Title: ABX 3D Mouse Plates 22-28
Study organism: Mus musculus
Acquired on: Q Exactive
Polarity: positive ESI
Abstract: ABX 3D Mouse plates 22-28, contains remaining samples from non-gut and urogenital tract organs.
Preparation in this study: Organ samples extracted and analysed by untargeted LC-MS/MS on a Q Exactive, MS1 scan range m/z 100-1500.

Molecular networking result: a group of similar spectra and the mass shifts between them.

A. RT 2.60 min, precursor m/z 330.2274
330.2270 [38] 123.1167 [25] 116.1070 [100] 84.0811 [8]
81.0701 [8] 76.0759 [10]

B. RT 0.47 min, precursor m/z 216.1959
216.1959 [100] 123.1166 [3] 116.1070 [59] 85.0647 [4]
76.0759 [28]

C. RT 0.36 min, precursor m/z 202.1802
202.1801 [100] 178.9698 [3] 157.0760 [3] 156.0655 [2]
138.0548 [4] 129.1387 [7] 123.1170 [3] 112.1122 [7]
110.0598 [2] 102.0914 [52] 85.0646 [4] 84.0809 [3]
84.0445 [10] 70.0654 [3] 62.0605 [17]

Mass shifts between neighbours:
C to B: +14.0157, +CH2
B to A: +114.0315, +C5H6O3

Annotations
C: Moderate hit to 4-Hydroxy-1-(2-hydroxyethyl)-2,2,6,6-tetramethylpiperidine, CC1(C)CC(O)CC(C)(C)N1CCO; C11H23NO2 as [M+H]+. The formula is firmer than the structure.
B: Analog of 4-Hydroxy-1-(2-hydroxyethyl)-2,2,6,6-tetramethylpiperidine (CC1(C)CC(O)CC(C)(C)N1CCO); mass difference +14.0157, +CH2. That gives C12H25NO2 ([M+H]+). Treat the relationship as a lead only.
A: C17H32NO5+; most likely C17H31NO5 as [M+H]+. No structure assigned. Class: Fatty Acyls.
